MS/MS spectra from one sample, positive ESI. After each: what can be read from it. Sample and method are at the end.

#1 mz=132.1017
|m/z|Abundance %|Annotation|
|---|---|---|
|78.034|2||
|85.016|3||
|86.047|2||
|86.072|2||
|86.096|100|C5H12N+ (CH2O2 lost)|
|87.104|2||
|90.057|4||
|99.004|3||
|103.053|12||
|132.101|48|C6H14NO2+ precursor|
Annotation: Ion formula C6H14NO2+; adduct and structure open. Class: Carboxylic acids and derivatives. Possibly formed in the source. (p = 1.00). It comes off at 0.6 min.

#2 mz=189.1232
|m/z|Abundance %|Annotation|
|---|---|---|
|86.096|100|C5H12N+|
|88.039|12|C3H6NO2+|
|111.095|7||
|130.045|8||
|132.101|73|C6H14NO2+ (C2H3NO lost)|
|143.118|36|C7H15N2O+ (CH2O2 lost)|
|146.039|8||
|158.960|8||
|182.108|8||
|189.121|23|C8H17N2O3+ precursor|
Annotation: Likely formula C8H16N2O3 ([M+H]+, ion C8H17N2O3+). Class: Carboxylic acids and derivatives. (p = 0.94). It comes off at 0.6 min.
Ranked candidates for C8H16N2O3 [M+H]+: Gly-Ile, CCC(C)C(NC(=O)CN)C(=O)O 0.15 | Gly-Leu, CC(C)CC(NC(=O)CN)C(=O)O 0.12 | other 0.73

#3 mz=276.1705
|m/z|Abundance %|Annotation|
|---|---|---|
|84.081|14|C5H10N+|
|91.053|17|C7H7+|
|116.069|23||
|120.080|22|C8H10N+|
|129.104|15||
|136.074|26||
|175.086|14|C10H11N2O+|
|259.144|84|C15H19N2O2+ (NH3 lost)|
|260.146|20||
|276.170|100||
Annotation: Ion formula C15H22N3O2+; adduct and structure open. Class: Carboxylic acids and derivatives. (p = 0.99). It comes off at 0.7 min.
Ranked candidates for C15H21N3O2 [M+H]+: 3-(4-aminobutyl)-6-benzylpiperazine-2,5-dione, NCCCCC1NC(=O)C(Cc2ccccc2)NC1=O 0.21 | CC(C)C1(C)N=C(C(N)Cc2ccc(O)cc2)NC1=O 0.06 | other 0.73

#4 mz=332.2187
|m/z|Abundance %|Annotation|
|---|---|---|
|84.045|6|C4H6NO+|
|86.097|82|C5H12N+|
|120.068|7||
|175.075|7|C11H11O2+|
|185.165|100|C10H21N2O+|
|201.124|12|C9H17N2O3+|
|213.159|57|C11H21N2O2+|
|219.135|21|C9H19N2O4+|
|232.128|10|C9H18N3O4+|
|242.115|6||
Annotation: Likely formula C15H29N3O5 ([M+H]+, ion C15H30N3O5+). Class: Polypeptides. (p = 0.95). It comes off at 0.8 min.
Ranked candidates for C15H29N3O5 [M+H]+: Ile-Val-Thr, CCC(C)C(N)C(=O)NC(C(=O)NC(C(=O)O)C(C)O)C(C)C 0.26 | Leu-Val-Thr, CC(C)CC(N)C(=O)NC(C(=O)NC(C(=O)O)C(C)O)C(C)C 0.21 | other 0.53

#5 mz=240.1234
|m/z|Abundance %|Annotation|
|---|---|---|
|105.071|13|C8H9+|
|117.054|14|C5H9O3+|
|129.101|10||
|132.081|73|C9H10N+|
|133.084|14||
|137.044|12||
|176.105|12||
|178.086|100|C10H12NO2+ (C2H6O2 lost)|
|179.088|23||
|222.112|34|C12H16NO3+ (H2O lost)|
Annotation: Likely formula C12H17NO4 ([M+H]+, ion C12H18NO4+). (p = 0.81). It comes off at 0.8 min.

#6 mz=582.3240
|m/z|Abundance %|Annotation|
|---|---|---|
|84.043|4|C4H6NO+|
|84.080|9|C5H10N+|
|129.066|4|C5H9N2O2+|
|129.102|45|C6H13N2O+|
|195.073|2||
|215.138|13|C10H19N2O3+|
|240.134|7|C11H18N3O3+|
|343.232|3||
|368.192|5|C16H26N5O5+|
|582.325|100|C26H44N7O8+ precursor|
Annotation: Likely formula C26H43N7O8 ([M+H]+, ion C26H44N7O8+). Class: Polypeptides. (p = 0.98). It comes off at 0.8 min.

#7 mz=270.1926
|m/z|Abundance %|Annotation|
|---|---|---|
|86.096|4|C5H12N+|
|98.059|6|C5H8NO+|
|113.106|2|C6H13N2+|
|141.102|5|C7H13N2O+|
|166.121|3|C10H16NO+|
|183.150|20|C10H19N2O+ (C2H5N3O lost)|
|211.144|36|C11H19N2O2+ (CH5N3 lost)|
|212.152|3||
|253.165|4|C12H21N4O2+ (NH3 lost)|
|270.192|100|C12H24N5O2+ precursor|
Annotation: Likely formula C12H23N5O2 ([M+H]+, ion C12H24N5O2+). Class: Carboxylic acids and derivatives. (p = 0.97). It comes off at 0.8 min.
Ranked candidates for C12H23N5O2 [M+H]+: cyclo(L-Leu-Arg), CC(C)CC1NC(=O)C(CCCNC(=N)N)NC1=O 0.44 | CCC(C)C1NC(=O)C(CCCNC(=N)N)NC1=O (in silico) 0.07 | other 0.49

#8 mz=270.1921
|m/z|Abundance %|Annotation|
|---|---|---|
|86.095|3|C5H12N+|
|98.060|6|C5H8NO+|
|138.125|2||
|141.103|3|C7H13N2O+|
|166.122|2|C10H16NO+|
|183.149|16|C10H19N2O+ (C2H5N3O lost)|
|211.144|35|C11H19N2O2+ (CH5N3 lost)|
|212.141|2||
|253.167|6||
|270.192|100|C12H24N5O2+ precursor|
Annotation: Likely formula C12H23N5O2 ([M+H]+, ion C12H24N5O2+). Class: Carboxylic acids and derivatives. (p = 0.97). It comes off at 0.8 min.
Ranked candidates for C12H23N5O2 [M+H]+: cyclo(L-Leu-Arg), CC(C)CC1NC(=O)C(CCCNC(=N)N)NC1=O 0.44 | CCC(C)C1NC(=O)C(CCCNC(=N)N)NC1=O (in silico) 0.07 | other 0.49

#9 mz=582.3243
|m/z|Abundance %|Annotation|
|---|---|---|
|84.045|3|C4H6NO+|
|84.079|9|C5H10N+|
|129.102|32|C6H13N2O+|
|130.104|4||
|215.139|15|C10H19N2O3+|
|240.101|3|C15H14NO2+|
|240.134|8|C11H18N3O3+|
|368.192|5|C16H26N5O5+|
|564.314|3|C26H42N7O7+ (H2O lost)|
|582.323|100|C26H44N7O8+ precursor|
Annotation: Likely formula C26H43N7O8 ([M+H]+, ion C26H44N7O8+). Class: Polypeptides. (p = 0.96). It comes off at 0.8 min.

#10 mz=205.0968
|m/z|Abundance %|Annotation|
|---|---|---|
|118.064|14|C8H8N+ (C3H5NO2 lost)|
|132.080|5|C9H10N+ (C2H3NO2 lost)|
|143.072|5||
|144.080|9|C10H10N+ (CH3NO2 lost)|
|146.059|28|C9H8NO+ (C2H5NO lost)|
|159.091|7|C10H11N2+ (CH2O2 lost)|
|170.059|4|C11H8NO+ (H2O + NH3 lost)|
|188.070|100|C11H10NO2+ (NH3 lost)|
|189.073|10||
|205.097|4|C11H13N2O2+ precursor|
Annotation: [M+H]+ of Tryptophan (C11H12N2O2); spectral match. NC(Cc1c[nH]c2ccccc12)C(=O)O Ambiguous: O=C(O)CNCc1c[nH]c2ccccc12 fits too. Compound class: Organoheterocyclic compounds > Indoles and derivatives. It comes off at 0.8 min.

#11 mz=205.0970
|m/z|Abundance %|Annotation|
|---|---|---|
|118.064|12|C8H8N+ (C3H5NO2 lost)|
|132.080|5|C9H10N+ (C2H3NO2 lost)|
|142.065|4|C10H8N+ (CH5NO2 lost)|
|143.072|5||
|144.080|8|C10H10N+ (CH3NO2 lost)|
|146.060|27|C9H8NO+ (C2H5NO lost)|
|159.091|7|C10H11N2+ (CH2O2 lost)|
|188.070|100|C11H10NO2+ (NH3 lost)|
|189.074|9||
|205.097|5|C11H13N2O2+ precursor|
Annotation: Tryptophan, C11H12N2O2, [M+H]+, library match (level 2). SMILES NC(Cc1c[nH]c2ccccc12)C(=O)O Alternative with the same formula: O=C(O)CNCc1c[nH]c2ccccc12. Compound class: Organoheterocyclic compounds > Indoles and derivatives. It comes off at 0.9 min.

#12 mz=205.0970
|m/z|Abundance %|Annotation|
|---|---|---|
|118.065|12|C8H8N+ (C3H5NO2 lost)|
|132.080|6|C9H10N+ (C2H3NO2 lost)|
|143.072|5||
|144.080|8|C10H10N+ (CH3NO2 lost)|
|146.060|26|C9H8NO+ (C2H5NO lost)|
|159.091|7|C10H11N2+ (CH2O2 lost)|
|170.060|4|C11H8NO+ (H2O + NH3 lost)|
|188.070|100|C11H10NO2+ (NH3 lost)|
|189.073|9||
|205.097|5|C11H13N2O2+ precursor|
Annotation: [M+H]+, C11H12N2O2, NC(Cc1c[nH]c2ccccc12)C(=O)O, Tryptophan [level 2] The isomer O=C(O)CNCc1c[nH]c2ccccc12 fits about as well. Class: Indoles and derivatives. It comes off at 0.9 min.

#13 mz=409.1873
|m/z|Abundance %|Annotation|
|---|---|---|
|86.096|5|C5H12N+|
|118.064|10|C8H8N+|
|136.064|5||
|143.072|10||
|144.080|6|C10H10N+|
|146.059|36|C9H8NO+|
|159.088|6|C5H11N4O2+|
|188.070|100|C11H10NO2+|
|189.073|10||
|205.098|61|C11H13N2O2+|
Annotation: Ion formula C22H25N4O4+; adduct and structure open. Class: Indoles and derivatives. (p = 0.99). It comes off at 0.9 min.

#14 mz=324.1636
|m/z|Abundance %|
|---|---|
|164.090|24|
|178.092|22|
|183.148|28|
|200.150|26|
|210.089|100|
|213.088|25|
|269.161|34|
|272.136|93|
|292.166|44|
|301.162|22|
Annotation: Not annotated. It comes off at 0.9 min.

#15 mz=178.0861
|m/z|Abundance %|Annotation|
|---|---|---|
|103.055|13|C8H7+ (C2H5NO2 lost)|
|105.071|17|C8H9+ (C2H3NO2 lost)|
|115.029|9||
|115.052|16||
|130.068|24||
|131.069|14||
|132.057|14|C9H8O+•|
|132.080|100|C9H10N+ (CH2O2 lost)|
|133.087|11||
|178.089|20||
Annotation: Ion formula C10H12NO2+; adduct and structure open. Possibly formed in the source. (p = 1.00). It comes off at 0.9 min.

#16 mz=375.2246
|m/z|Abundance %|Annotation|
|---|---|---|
|86.096|100|C5H12N+|
|129.104|26||
|171.115|35||
|199.181|48|C11H23N2O+|
|205.118|37|C8H17N2O4+|
|227.173|38|C12H23N2O2+|
|261.149|27||
|262.138|27|C10H20N3O5+|
|270.181|27|C13H24N3O3+|
|375.227|21|C16H31N4O6+ precursor|
Annotation: Likely formula C16H30N4O6 ([M+H]+, ion C16H31N4O6+). Class: Polypeptides. (p = 0.95). It comes off at 1.1 min.

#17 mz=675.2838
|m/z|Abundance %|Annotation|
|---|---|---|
|185.091|4|C8H13N2O3+|
|199.071|5||
|227.066|4||
|235.093|4||
|245.077|6||
|332.145|100||
|333.149|14||
|344.146|5||
|431.213|5||
|675.283|18|C27H43N6O14+ precursor|
Annotation: Likely formula C27H42N6O14 ([M+H]+, ion C27H43N6O14+). Class: Polypeptides. (p = 0.98). It comes off at 1.2 min.

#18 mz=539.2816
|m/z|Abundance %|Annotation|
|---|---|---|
|127.086|21|C6H11N2O+|
|155.080|28|C7H11N2O2+|
|215.139|21|C10H19N2O3+|
|250.115|3|C7H16N5O5+|
|268.129|9|C12H18N3O4+|
|325.152|10|C16H23NO6+•|
|385.205|12||
|482.264|7||
|521.269|5|C24H37N6O7+ (H2O lost)|
|539.282|100|C24H39N6O8+ precursor|
Annotation: Likely formula C24H38N6O8 ([M+H]+, ion C24H39N6O8+). Class: Polypeptides. (p = 0.95). It comes off at 1.4 min.
Ranked candidates for C24H38N6O8 [M+H]+: CC(C)C(NC(=O)C1CCCN1C(=O)CNC(=O)C1CC(O)CN1C(=O)C1CCCN1C(=O)CN)C(=O)O (in silico) 0.20 | other 0.80

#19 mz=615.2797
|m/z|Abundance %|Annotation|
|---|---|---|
|84.078|3||
|129.102|14|C6H13N2O+|
|205.102|3|C16H13+|
|209.091|3|C10H13N2O3+|
|222.121|5||
|240.132|7||
|247.109|50||
|248.117|5||
|369.176|8|C16H25N4O6+|
|615.279|100|C26H43N6O9S+ precursor|
Annotation: Likely formula C26H42N6O9S ([M+H]+, ion C26H43N6O9S+). Class: Polypeptides. (p = 0.94). It comes off at 1.5 min.
Ranked candidates for C26H42N6O9S [M+H]+: CSCCC(NC(=O)C1CCCN1C(=O)C(CCC(=O)O)NC(=O)C(CCCCN)NC(=O)C1CCC(=O)N1)C(=O)O (in silico) 0.23 | other 0.77

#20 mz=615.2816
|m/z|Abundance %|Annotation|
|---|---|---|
|129.102|14|C6H13N2O+|
|150.058|5|C5H12NO2S+|
|181.096|3|C9H13N2O2+|
|222.123|4|C11H16N3O2+|
|240.134|7|C11H18N3O3+|
|247.112|53||
|248.113|5||
|369.177|10||
|376.154|5||
|615.280|100|C26H43N6O9S+ precursor|
Annotation: Likely formula C26H42N6O9S ([M+H]+, ion C26H43N6O9S+). Class: Polypeptides. (p = 0.94). It comes off at 1.5 min.
Ranked candidates for C26H42N6O9S [M+H]+: CSCCC(NC(=O)C1CCCN1C(=O)C(CCC(=O)O)NC(=O)C(CCCCN)NC(=O)C1CCC(=O)N1)C(=O)O (in silico) 0.23 | other 0.77

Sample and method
Study organism: Homo sapiens
Mass spectrometer: maXis
Sample metadata: method: C18 reverse phase, positive ESI, maXis Impact HD; strain: Escherichia coli MS 119-7; setting: aerobic; material: culture supernatant; extract: SPE, 100% methanol elution; medium: reinforced clostridial medium
Data set: HMP cultures full set
Accession: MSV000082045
